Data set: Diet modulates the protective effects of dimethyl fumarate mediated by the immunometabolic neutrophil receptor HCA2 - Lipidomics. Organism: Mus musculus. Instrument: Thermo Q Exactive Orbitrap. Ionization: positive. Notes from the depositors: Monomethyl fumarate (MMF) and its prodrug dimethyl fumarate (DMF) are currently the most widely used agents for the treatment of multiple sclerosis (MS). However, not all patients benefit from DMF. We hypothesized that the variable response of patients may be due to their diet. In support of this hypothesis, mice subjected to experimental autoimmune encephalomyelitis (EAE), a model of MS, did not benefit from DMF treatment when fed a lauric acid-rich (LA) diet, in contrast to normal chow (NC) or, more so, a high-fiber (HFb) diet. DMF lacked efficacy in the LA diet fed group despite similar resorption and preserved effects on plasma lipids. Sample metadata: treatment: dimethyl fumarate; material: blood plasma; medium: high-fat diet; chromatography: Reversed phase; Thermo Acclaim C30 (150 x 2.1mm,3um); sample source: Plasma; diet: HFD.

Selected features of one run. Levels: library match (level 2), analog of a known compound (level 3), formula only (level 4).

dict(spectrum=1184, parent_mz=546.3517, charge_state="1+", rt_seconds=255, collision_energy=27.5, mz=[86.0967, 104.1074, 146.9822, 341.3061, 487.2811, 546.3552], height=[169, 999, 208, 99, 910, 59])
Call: [M+Na]+ of LPC 18:0, C26H54NO7P; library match, given at the level the spectrum supports. Compound class: lysophosphatidylcholine.
Annotated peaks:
- m/z 86.0967 C5H12N+
- m/z 104.1074 C5H14NO+
- m/z 146.9822 C2H5NaO4P+
- m/z 341.3061 C21H41O3+
- m/z 487.2811 C23H45NaO7P+ (loss of C3H9N)
- m/z 546.3552 C26H54NNaO7P+ (precursor)

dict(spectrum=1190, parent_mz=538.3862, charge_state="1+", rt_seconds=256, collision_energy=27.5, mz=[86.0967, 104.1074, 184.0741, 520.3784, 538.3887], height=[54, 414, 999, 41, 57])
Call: lysophosphatidylcholine; LPC 19:0; C27H56NO7P; [M+H]+.
Annotated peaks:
- m/z 86.0967 C5H12N+
- m/z 104.1074 C5H14NO+
- m/z 184.0741 C5H15NO4P+
- m/z 520.3784 C27H55NO6P+ (loss of H2O)
- m/z 538.3887 C27H57NO7P+ (precursor)

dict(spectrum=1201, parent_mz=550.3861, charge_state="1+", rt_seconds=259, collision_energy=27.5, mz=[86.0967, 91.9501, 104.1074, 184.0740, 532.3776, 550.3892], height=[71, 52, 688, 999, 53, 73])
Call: Level 3: LPC 20:1 | C28H56NO7P | [M+H]+.
Annotated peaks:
- m/z 86.0967 C5H12N+
- m/z 104.1074 C5H14NO+
- m/z 184.0740 C5H15NO4P+
- m/z 532.3776 C28H55NO6P+ (loss of H2O)
- m/z 550.3892 C28H57NO7P+ (precursor)

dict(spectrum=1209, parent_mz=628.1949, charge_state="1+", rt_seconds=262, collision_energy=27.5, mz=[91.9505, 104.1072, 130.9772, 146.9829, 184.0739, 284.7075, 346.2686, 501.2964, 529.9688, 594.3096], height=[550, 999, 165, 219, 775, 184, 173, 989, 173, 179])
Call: No confident match or formula.

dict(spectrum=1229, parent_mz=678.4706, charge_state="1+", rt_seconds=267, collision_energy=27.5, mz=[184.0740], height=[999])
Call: Composition C35H69NO9P+; not identified further. Likely class: Glycerophospholipids. Estimated probability 0.97.
Annotated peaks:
- m/z 184.0740 C5H15NO4P+

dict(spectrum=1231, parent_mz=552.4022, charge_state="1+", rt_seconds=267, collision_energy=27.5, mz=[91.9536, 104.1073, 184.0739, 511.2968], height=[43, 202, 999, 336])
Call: lysophosphatidylcholine; LPC 20:0; C28H58NO7P; [M+H]+. Branching and the place of the chain on the backbone are not determined.
Annotated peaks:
- m/z 104.1073 C5H14NO+
- m/z 184.0739 C5H15NO4P+

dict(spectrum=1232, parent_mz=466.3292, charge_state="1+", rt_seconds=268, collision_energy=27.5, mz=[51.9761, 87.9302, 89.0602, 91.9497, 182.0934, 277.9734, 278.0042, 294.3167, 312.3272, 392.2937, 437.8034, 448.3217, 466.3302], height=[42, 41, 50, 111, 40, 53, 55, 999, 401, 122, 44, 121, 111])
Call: Ion C23H49NO6P+, likely [M+H]+ of C23H48NO6P; structure open. Likely class: Glycerophospholipids. Estimated probability 0.95.
Annotated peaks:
- m/z 182.0934 C6H17NO3P+
- m/z 294.3167 C20H40N+ (loss of C3H9O6P)
- m/z 312.3272 C20H42NO+ (loss of C3H7O5P)
- m/z 392.2937 C20H43NO4P+ (loss of C3H6O2)
- m/z 448.3217 C23H47NO5P+ (loss of H2O)
- m/z 466.3302 C23H49NO6P+ (precursor)

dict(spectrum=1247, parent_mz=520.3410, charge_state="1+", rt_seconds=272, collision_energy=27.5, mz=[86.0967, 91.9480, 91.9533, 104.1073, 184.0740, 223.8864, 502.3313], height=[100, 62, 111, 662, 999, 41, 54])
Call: [M+H]+ of LPC 18:2, C26H50NO7P (rule-based lipid annotation).
Annotated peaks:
- m/z 86.0967 C5H12N+
- m/z 104.1073 C5H14NO+
- m/z 184.0740 C5H15NO4P+
- m/z 502.3313 C26H49NO6P+ (loss of H2O)
